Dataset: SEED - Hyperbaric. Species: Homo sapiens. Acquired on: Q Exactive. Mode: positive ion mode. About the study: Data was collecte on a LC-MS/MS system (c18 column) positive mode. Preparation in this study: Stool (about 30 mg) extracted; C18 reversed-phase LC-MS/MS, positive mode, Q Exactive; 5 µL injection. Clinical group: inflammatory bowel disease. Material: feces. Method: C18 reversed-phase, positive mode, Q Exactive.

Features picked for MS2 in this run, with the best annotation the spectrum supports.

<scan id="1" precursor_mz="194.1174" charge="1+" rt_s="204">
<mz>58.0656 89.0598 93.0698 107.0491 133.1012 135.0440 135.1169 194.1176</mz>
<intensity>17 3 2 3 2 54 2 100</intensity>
<label>"C3H8N+ (loss of C8H8O2)" "" "" "C7H7O+ (loss of C4H9NO)" "" "C8H7O2+ (loss of C3H9N)" "" "C11H16NO2+ precursor"</label>
</scan>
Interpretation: The ion is C11H16NO2+.
Ranked candidates for C11H16NO2 [M]+: (4-carboxyphenyl)methyl-trimethylazanium, C[N+](C)(C)Cc1ccc(C(=O)O)cc1: 30%; other: 70%

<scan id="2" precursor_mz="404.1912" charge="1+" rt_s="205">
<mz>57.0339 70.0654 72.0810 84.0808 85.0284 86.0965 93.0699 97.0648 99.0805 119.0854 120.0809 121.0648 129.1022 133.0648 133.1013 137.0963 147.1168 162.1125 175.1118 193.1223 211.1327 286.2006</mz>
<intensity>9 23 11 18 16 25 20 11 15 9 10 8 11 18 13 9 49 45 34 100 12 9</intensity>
<label>"C3H5O+" "" "" "" "C4H5O2+" "" "C7H9+" "C6H9O+" "C6H11O+" "C9H11+" "" "C8H9O+" "" "C9H9O+" "C10H13+" "C9H13O+" "C11H15+" "C7H16NO3+" "C12H15O+" "C12H17O2+" "C12H19O3+ (loss of C6H11NO6)" "C15H28NO4+ (loss of C3H2O5)"</label>
</scan>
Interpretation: The ion is C18H30NO9+.

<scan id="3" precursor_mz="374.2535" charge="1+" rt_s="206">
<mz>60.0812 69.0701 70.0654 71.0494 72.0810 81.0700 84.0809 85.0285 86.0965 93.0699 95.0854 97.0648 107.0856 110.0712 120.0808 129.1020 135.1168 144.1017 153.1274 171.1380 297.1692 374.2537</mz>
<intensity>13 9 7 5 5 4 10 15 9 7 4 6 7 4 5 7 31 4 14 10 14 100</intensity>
<label>"C3H10N+" "C5H9+" "C4H8N+" "C4H7O+" "C4H10N+" "C6H9+" "C5H10N+" "C4H5O2+" "C5H12N+" "C7H9+" "C7H11+" "C6H9O+" "C8H11+" "" "C8H10N+" "" "C10H15+" "C7H14NO2+" "C10H17O+" "C10H19O2+" "C16H25O5+ (loss of C3H11NO)" "C19H36NO6+ precursor"</label>
</scan>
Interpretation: acylcarnitine; CAR 12:1;O2; C19H35NO6; [M+H]+.

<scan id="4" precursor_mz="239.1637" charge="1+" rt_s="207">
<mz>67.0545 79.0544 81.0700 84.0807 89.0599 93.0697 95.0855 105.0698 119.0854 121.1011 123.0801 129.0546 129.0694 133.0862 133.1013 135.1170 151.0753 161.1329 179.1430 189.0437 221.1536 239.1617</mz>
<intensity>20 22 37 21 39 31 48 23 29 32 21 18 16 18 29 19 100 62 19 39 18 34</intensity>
<label>"C5H7+ (loss of C9H16O3)" "C6H7+ (loss of C8H16O3)" "C6H9+ (loss of C8H14O3)" "" "" "C7H9+ (loss of C7H14O3)" "C7H11+ (loss of C7H12O3)" "C8H9+ (loss of C6H14O3)" "C9H11+ (loss of C5H12O3)" "C9H13+ (loss of C5H10O3)" "C8H11O+ (loss of C6H12O2)" "C6H9O3+ (loss of C8H14)" "C10H9+ (loss of C4H14O3)" "" "C10H13+ (loss of C4H10O3)" "C10H15+ (loss of C4H8O3)" "C9H11O2+ (loss of C5H12O)" "C12H17+ (loss of C2H6O3)" "C12H19O+ (loss of C2H4O2)" "" "C14H21O2+ (loss of H2O)" "C14H23O3+ precursor"</label>
</scan>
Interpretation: Precursor ion composition C14H23O3+; no structure assigned.

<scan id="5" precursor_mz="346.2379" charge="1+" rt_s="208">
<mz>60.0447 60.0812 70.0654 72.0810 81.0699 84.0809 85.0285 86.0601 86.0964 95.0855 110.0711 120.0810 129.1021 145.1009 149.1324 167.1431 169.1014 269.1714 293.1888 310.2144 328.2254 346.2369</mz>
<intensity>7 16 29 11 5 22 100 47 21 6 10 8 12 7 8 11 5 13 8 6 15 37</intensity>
<label>"C2H6NO+" "C3H10N+" "C4H8N+" "C4H10N+" "C6H9+" "C5H10N+" "C4H5O2+" "C4H8NO+" "C5H12N+" "C7H11+" "" "C8H10N+" "" "C11H13+" "C11H17+ (loss of C10H15NO3)" "C11H19O+ (loss of C10H13NO2)" "C13H13+ (loss of C8H19NO3)" "" "" "" "" "C21H32NO3+ precursor"</label>
</scan>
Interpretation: Best ion formula, uncertain: C21H32NO3+.

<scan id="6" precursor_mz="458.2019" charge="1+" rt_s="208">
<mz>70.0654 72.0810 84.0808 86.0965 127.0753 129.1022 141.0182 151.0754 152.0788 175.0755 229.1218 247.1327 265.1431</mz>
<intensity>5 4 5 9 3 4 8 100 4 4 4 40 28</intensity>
<label>"" "" "" "" "" "" "C6H5O4+" "C9H11O2+" "" "C11H11O2+" "" "C15H19O3+" "C15H21O4+ (loss of C6H11NO6)"</label>
</scan>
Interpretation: Likely formula C21H28O10 ([M+NH4]+, ion C21H32NO10+).
Ranked candidates for C21H28O10 [M+NH4]+: gamma-CEHC glucuronide, Cc1c(OC2OC(C(=O)O)C(O)C(O)C2O)cc2c(c1C)OC(C)(CCC(=O)O)CC2: 45%; other: 55%

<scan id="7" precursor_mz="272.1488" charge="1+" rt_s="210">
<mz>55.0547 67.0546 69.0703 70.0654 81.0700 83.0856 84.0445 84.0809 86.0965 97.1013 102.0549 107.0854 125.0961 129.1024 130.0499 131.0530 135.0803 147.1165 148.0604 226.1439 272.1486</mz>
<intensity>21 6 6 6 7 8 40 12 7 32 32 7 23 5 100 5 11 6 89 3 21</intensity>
<label>"C4H7+" "C5H7+" "C5H9+" "" "C6H9+ (loss of C7H13NO5)" "C6H11+ (loss of C7H11NO5)" "C4H6NO+ (loss of C9H16O4)" "" "" "C7H13+ (loss of C6H9NO5)" "C4H8NO2+ (loss of C9H14O3)" "C8H11+ (loss of C5H11NO5)" "C8H13O+ (loss of C5H9NO4)" "" "C5H8NO3+ (loss of C8H14O2)" "" "" "" "C5H10NO4+ (loss of C8H12O)" "C12H20NO3+ (loss of CH2O2)" "C13H22NO5+ precursor"</label>
</scan>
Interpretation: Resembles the [M+H-H2O]+ spectrum of 3-hydroxylauroyl glutamic acid (CCCCCCCCCC(O)CC(=O)NC(CCC(=O)O)C(=O)O, m/z 328.2118); the precursor differs by -C4H8. That gives C13H22NO5+. Treat the relationship as a lead only.

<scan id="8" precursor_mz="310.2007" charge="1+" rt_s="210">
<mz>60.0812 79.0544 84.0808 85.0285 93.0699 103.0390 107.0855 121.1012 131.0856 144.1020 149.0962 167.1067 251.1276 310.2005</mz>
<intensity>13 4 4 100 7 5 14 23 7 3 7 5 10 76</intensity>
<label>"C3H10N+" "" "" "C4H5O2+" "C7H9+" "C4H7O3+" "C8H11+" "C9H13+ (loss of C8H15NO4)" "C10H11+ (loss of C7H17NO4)" "" "C10H13O+ (loss of C7H15NO3)" "C10H15O2+ (loss of C7H13NO2)" "C14H19O4+ (loss of C3H9N)" "C17H28NO4+ precursor"</label>
</scan>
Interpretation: CAR 10:3, C17H27NO4, [M+H]+; acylcarnitine by its class-specific fragments.

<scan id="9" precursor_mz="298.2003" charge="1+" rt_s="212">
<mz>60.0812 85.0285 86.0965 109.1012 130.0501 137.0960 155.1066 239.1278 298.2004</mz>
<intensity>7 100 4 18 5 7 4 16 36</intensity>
<label>"C3H10N+" "C4H5O2+" "" "C8H13+ (loss of C8H15NO4)" "C5H8NO3+ (loss of C11H20O)" "C9H13O+ (loss of C7H15NO3)" "C9H15O2+ (loss of C7H13NO2)" "C13H19O4+ (loss of C3H9N)" "C16H28NO4+ precursor"</label>
</scan>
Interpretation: CAR 9:2, C16H27NO4, [M+H]+; acylcarnitine by its class-specific fragments.

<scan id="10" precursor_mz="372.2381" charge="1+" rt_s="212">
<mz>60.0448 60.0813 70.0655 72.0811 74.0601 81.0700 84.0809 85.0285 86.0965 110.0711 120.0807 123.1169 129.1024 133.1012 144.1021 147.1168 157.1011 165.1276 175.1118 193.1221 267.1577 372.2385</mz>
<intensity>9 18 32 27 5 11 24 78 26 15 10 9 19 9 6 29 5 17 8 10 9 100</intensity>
<label>"C2H6NO+" "C3H10N+" "C4H8N+" "C4H10N+" "C3H8NO+" "C6H9+" "C5H10N+" "C4H5O2+" "C5H12N+" "" "C8H10N+" "C9H15+" "" "C10H13+" "C7H14NO2+" "C11H15+" "C12H13+" "C11H17O+" "C12H15O+ (loss of C7H19NO5)" "C12H17O2+ (loss of C7H17NO4)" "" "C19H34NO6+ precursor"</label>
</scan>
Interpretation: Level 3: CAR 12:2;O2 | C19H33NO6 | [M+H]+.

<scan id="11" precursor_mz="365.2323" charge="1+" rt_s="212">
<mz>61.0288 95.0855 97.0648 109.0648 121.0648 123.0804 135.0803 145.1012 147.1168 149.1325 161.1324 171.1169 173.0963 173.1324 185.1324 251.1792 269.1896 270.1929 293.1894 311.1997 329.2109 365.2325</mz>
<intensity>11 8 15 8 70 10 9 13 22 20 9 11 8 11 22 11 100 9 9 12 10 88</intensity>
<label>"" "C7H11+" "C6H9O+" "C7H9O+" "C8H9O+" "C8H11O+" "C9H11O+" "C11H13+" "C11H15+" "C11H17+" "C12H17+" "C13H15+ (loss of C8H18O5)" "C12H13O+ (loss of C9H20O4)" "C13H17+ (loss of C8H16O5)" "C14H17+ (loss of C7H16O5)" "" "C19H25O+ (loss of C2H8O4)" "" "" "C21H27O2+ (loss of 3 H2O)" "" "C21H33O5+ precursor"</label>
</scan>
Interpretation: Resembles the [M+H]+ spectrum of Hydrocortisone (CC12CCC(=O)C=C1CCC1C2C(O)CC2(C)C1CCC2(O)C(=O)CO, m/z 363.2166); the precursor differs by +H2. Formula C21H32O5, [M+H]+. The scaffold is a hypothesis.

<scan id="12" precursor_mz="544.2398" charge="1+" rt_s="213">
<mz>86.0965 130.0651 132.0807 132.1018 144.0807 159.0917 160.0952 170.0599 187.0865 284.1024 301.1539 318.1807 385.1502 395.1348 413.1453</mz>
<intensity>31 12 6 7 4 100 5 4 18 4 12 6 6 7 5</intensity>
<label>"C5H12N+" "C9H8N+" "C9H10N+" "C6H14NO2+" "C10H10N+" "C10H11N2+" "" "C11H8NO+" "C11H11N2O+" "" "C17H21N2O3+" "C17H24N3O3+" "C19H21N4O5+ (loss of C7H13NO3)" "C20H19N4O5+ (loss of C6H15NO3)" "C20H21N4O6+ (loss of C6H13NO2)"</label>
</scan>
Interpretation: Likely formula C26H33N5O8 ([M+H]+, ion C26H34N5O8+).

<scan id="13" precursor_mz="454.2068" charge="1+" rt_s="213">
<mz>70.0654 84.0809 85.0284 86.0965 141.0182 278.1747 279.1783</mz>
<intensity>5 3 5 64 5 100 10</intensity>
<label>"C4H8N+" "" "C4H5O2+" "C5H12N+" "C6H5O4+" "C16H24NO3+ (loss of C6H8O6)" ""</label>
</scan>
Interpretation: Likely formula C22H31NO9 ([M+H]+, ion C22H32NO9+).
Ranked candidates for C22H31NO9 [M+H]+: O=C(O)C1OC(Oc2cc(CCCCC(=O)N3CCCCC3)ccc2O)C(O)C(O)C1O (in silico): 12%; O=C(O)C1OC(Oc2ccc(CCCCC(=O)N3CCCCC3)cc2O)C(O)C(O)C1O (in silico): 10%; other: 78%

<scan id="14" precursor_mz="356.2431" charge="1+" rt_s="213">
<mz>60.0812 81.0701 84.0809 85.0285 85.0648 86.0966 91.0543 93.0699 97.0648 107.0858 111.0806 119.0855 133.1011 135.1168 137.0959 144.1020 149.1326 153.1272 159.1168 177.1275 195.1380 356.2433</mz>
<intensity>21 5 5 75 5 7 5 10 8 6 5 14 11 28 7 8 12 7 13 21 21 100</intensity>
<label>"C3H10N+" "C6H9+" "C5H10N+" "C4H5O2+" "C5H9O+" "C5H12N+" "C7H7+" "C7H9+" "C6H9O+" "C8H11+" "C7H11O+" "C9H11+" "C10H13+" "C10H15+" "C9H13O+" "C7H14NO2+" "C11H17+" "C10H17O+" "C12H15+ (loss of C7H19NO5)" "C12H17O+ (loss of C7H17NO4)" "C12H19O2+ (loss of C7H15NO3)" "C19H34NO5+ precursor"</label>
</scan>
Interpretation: [M+H]+ of CAR 12:2;O, C19H33NO5 (rule-based lipid annotation).

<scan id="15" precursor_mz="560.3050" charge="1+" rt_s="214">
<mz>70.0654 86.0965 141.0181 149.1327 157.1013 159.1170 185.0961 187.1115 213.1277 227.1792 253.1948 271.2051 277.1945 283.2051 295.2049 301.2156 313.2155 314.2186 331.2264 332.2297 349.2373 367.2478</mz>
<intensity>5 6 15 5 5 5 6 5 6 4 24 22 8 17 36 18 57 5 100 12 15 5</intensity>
<label>"" "" "C6H5O4+" "C11H17+" "C12H13+" "C12H15+" "C13H13O+" "C13H15O+" "C15H17O+" "C17H23+" "C19H25+" "C19H27O+" "C21H25+" "C20H27O+" "C21H27O+" "C20H29O2+" "" "" "C21H31O3+" "" "C21H33O4+" "C21H35O5+ (loss of C6H11NO6)"</label>
</scan>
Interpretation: Likely formula C27H42O11 ([M+NH4]+, ion C27H46NO11+).
Ranked candidates for C27H42O11 [M+NH4]+: CC12CCC(OC3OC(C(=O)O)C(O)C(O)C3O)CC1CCC1C2C(O)CC2(C)C1CCC2(O)C(=O)CO: 12%; Cortolone-3-glucuronide, CC12CC(OC3OC(C(=O)O)C(O)C(O)C3O)CCC1CCC1C2C(=O)CC2(C)C1CCC2(O)C(O)CO: 9%; other: 79%

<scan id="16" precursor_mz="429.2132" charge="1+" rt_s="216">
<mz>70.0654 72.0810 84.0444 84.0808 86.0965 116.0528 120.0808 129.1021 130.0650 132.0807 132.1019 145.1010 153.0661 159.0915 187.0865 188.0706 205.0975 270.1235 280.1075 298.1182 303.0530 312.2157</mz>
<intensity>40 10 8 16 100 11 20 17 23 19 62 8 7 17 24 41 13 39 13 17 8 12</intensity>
<label>"C4H8N+" "C4H10N+" "C4H6NO+" "C5H10N+" "C5H12N+" "" "C8H10N+" "C6H13N2O+" "C9H8N+" "C9H10N+" "C6H14NO2+" "C11H13+" "C7H9N2O2+" "C10H11N2+" "C11H11N2O+" "C11H10NO2+" "C11H13N2O2+" "C15H16N3O2+ (loss of C7H13NO3)" "C16H14N3O2+ (loss of C6H15NO3)" "C16H16N3O3+ (loss of C6H13NO2)" "" ""</label>
</scan>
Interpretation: Likely formula C22H28N4O5 ([M+H]+, ion C22H29N4O5+).
Ranked candidates for C22H28N4O5 [M+H]+: CC(C)CC(NC(=O)C(Cc1c[nH]c2ccccc12)NC(=O)C1CCC(=O)N1)C(=O)O (in silico): 8%; CCC(C)C(NC(=O)C(Cc1c[nH]c2ccccc12)NC(=O)C1CCC(=O)N1)C(=O)O (in silico): 6%; other: 86%

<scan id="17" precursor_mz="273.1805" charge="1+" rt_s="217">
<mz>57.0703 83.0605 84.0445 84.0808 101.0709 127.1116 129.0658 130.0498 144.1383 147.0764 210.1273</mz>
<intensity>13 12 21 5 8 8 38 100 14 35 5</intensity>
<label>"C4H9+ (piece *CCCC)" "C4H7N2+ (loss of C9H18O4)" "C4H6NO+ (loss of C9H19NO3)" "" "C4H9N2O+ (loss of C9H16O3)" "C8H15O+ (piece *C(=O)CCCCCCC)" "C5H9N2O2+ (loss of C8H16O2)" "C5H8NO3+ (piece *C(CCC(N)=O)C(=O)O)" "C8H18NO+ (piece *NC(=O)CCCCCCC)" "C5H11N2O3+ (piece *NC(CCC(N)=O)C(=O)O)" ""</label>
</scan>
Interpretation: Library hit: CCCCCCCC(=O)NC(CCC(N)=O)C(=O)O; C13H24N2O4; [M+H]+.

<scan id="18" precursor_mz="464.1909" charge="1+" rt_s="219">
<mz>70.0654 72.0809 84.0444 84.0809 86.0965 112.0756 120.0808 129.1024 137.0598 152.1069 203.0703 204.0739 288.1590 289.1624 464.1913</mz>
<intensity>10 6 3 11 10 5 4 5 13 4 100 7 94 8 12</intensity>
<label>"C4H8N+" "C4H10N+" "" "C5H10N+" "C5H12N+" "C6H10NO+" "" "" "C8H9O2+" "" "C12H11O3+" "" "C17H22NO3+ (loss of C6H8O6)" "" "C23H30NO9+ precursor"</label>
</scan>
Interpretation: Likely formula C23H29NO9 ([M+H]+, ion C23H30NO9+).
Ranked candidates for C23H29NO9 [M+H]+: COc1cc(C=CC=CC(=O)N2CCCCC2)ccc1OC1OC(C(=O)O)C(O)C(O)C1O (in silico): 21%; COc1ccc(C=CC=CC(=O)N2CCCCC2)cc1OC1OC(C(=O)O)C(O)C(O)C1O (in silico): 3%; other: 76%

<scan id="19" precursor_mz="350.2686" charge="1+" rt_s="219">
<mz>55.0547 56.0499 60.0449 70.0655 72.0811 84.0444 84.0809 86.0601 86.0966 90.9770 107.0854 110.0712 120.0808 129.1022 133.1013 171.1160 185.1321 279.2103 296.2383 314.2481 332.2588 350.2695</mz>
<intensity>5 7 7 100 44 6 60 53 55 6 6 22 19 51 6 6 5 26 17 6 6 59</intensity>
<label>"C4H7+" "C3H6N+" "C2H6NO+" "C4H8N+" "C4H10N+" "C4H6NO+" "C5H10N+" "C4H8NO+" "C5H12N+" "" "C8H11+" "" "C8H10N+" "" "C10H13+" "C13H15+ (loss of C8H21NO3)" "C14H17+ (loss of C7H19NO3)" "C21H27+ (loss of H9NO3)" "C21H30N+ (loss of 3 H2O)" "C21H32NO+ (loss of 2 H2O)" "C21H34NO2+ (loss of H2O)" "C21H36NO3+ precursor"</label>
</scan>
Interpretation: The ion is C21H36NO3+.

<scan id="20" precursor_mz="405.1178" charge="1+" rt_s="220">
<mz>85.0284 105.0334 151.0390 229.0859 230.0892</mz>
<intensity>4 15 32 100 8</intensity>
<label>"" "C7H5O+" "C8H7O3+" "C14H13O3+ (loss of C6H8O6)" ""</label>
</scan>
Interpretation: Likely formula C20H20O9 ([M+H]+, ion C20H21O9+).
Ranked candidates for C20H20O9 [M+H]+: COc1ccc(C(=O)c2ccccc2)c(OC2OC(C(=O)O)C(O)C(O)C2O)c1 (in silico): 20%; other: 80%

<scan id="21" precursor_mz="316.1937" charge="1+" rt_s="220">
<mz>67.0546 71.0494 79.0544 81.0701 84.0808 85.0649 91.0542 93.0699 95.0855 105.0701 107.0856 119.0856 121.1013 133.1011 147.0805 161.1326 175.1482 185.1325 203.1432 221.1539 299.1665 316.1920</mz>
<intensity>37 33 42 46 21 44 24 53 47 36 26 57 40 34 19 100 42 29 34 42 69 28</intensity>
<label>"C5H7+" "C4H7O+" "C6H7+" "C6H9+" "" "C5H9O+" "C7H7+" "C7H9+" "C7H11+" "C8H9+" "C8H11+" "C9H11+ (loss of C7H19NO3S)" "C9H13+ (loss of C7H17NO3S)" "C10H13+ (loss of C6H17NO3S)" "C10H11O+ (loss of C6H19NO2S)" "C12H17+ (loss of C4H13NO3S)" "C13H19+ (loss of C3H11NO3S)" "C14H17+ (loss of C2H13NO3S)" "C14H19O+ (loss of C2H11NO2S)" "C14H21O2+ (loss of C2H9NOS)" "C16H27O3S+ (loss of NH3)" "C16H30NO3S+ precursor"</label>
</scan>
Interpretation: Best ion formula, uncertain: C16H30NO3S+.

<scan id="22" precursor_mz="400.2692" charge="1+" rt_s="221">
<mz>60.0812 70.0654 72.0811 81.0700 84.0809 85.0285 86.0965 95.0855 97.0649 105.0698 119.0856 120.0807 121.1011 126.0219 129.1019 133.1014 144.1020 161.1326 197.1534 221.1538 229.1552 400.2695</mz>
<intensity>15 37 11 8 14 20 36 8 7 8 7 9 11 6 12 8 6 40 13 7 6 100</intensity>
<label>"C3H10N+" "C4H8N+" "C4H10N+" "C6H9+" "C5H10N+" "C4H5O2+" "C5H12N+" "C7H11+" "C6H9O+" "C8H9+" "C9H11+" "C8H10N+" "C9H13+" "" "" "C10H13+" "C7H14NO2+" "C12H17+" "C12H21O2+" "C14H21O2+ (loss of C7H17NO4)" "" "C21H38NO6+ precursor"</label>
</scan>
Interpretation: acylcarnitine; CAR 14:2;O2; C21H37NO6; [M+H]+.

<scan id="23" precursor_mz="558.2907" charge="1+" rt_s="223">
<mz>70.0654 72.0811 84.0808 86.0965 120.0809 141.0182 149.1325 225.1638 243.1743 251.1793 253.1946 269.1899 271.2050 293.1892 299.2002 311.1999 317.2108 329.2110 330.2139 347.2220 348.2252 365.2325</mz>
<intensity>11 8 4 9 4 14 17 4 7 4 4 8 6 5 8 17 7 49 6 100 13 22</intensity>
<label>"" "" "" "" "" "C6H5O4+" "C11H17+" "C17H21+" "C17H23O+" "C19H23+" "" "C19H25O+" "C19H27O+" "C21H25O+" "C20H27O2+" "" "C20H29O3+" "C21H29O3+" "" "C21H31O4+" "" "C21H33O5+ (loss of C6H11NO6)"</label>
</scan>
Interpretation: Likely formula C27H40O11 ([M+NH4]+, ion C27H44NO11+).
Ranked candidates for C27H40O11 [M+NH4]+: CC12CCC(OC3OC(C(=O)O)C(O)C(O)C3O)CC1CCC1C2C(=O)CC2(C)C1CCC2(O)C(=O)CO: 30%; CC12CCC(O)CC1CCC1C2C(=O)CC2(C)C1CCC2(O)C(=O)COC1OC(C(=O)O)C(O)C(O)C1O: 19%; other: 51%

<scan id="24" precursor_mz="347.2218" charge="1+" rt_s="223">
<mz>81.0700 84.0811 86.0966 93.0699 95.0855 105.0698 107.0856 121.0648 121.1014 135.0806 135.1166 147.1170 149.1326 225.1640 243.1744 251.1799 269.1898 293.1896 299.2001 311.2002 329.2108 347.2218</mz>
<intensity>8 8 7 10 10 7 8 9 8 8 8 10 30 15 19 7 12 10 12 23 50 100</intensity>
<label>"C6H9+" "" "" "C7H9+" "C7H11+" "C8H9+" "C8H11+" "C8H9O+" "C9H13+" "C9H11O+" "C10H15+" "C11H15+" "C11H17+ (loss of C10H14O4)" "C17H21+ (loss of C4H10O4)" "C17H23O+ (loss of C4H8O3)" "C19H23+ (loss of C2H8O4)" "C19H25O+ (loss of C2H6O3)" "C21H25O+ (loss of 3 H2O)" "C20H27O2+ (loss of CH4O2)" "C21H27O2+ (loss of 2 H2O)" "C21H29O3+ (loss of H2O)" "C21H31O4+ precursor"</label>
</scan>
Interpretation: Formula only (level 4): ion C21H31O4+; adduct uncertain. Co-elutes with 23, which gives this ion as a fragment: possibly formed in the source.

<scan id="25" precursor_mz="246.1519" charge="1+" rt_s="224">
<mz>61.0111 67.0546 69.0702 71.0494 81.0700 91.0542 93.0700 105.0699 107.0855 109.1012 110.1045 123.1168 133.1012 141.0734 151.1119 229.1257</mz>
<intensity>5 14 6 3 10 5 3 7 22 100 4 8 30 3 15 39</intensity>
<label>"C2H5S+ (loss of C10H19NO2)" "C5H7+ (loss of C7H17NO2S)" "C5H9+ (loss of C7H15NO2S)" "" "C6H9+ (loss of C6H15NO2S)" "C7H7+ (loss of C5H17NO2S)" "" "C8H9+ (loss of C4H15NO2S)" "C8H11+ (loss of C4H13NO2S)" "C8H13+ (loss of C4H11NO2S)" "" "C9H15+ (loss of C3H9NO2S)" "C10H13+ (loss of C2H11NO2S)" "" "C10H15O+ (loss of C2H9NOS)" "C12H21O2S+ (loss of NH3)"</label>
</scan>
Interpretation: The ion is C12H24NO2S+.
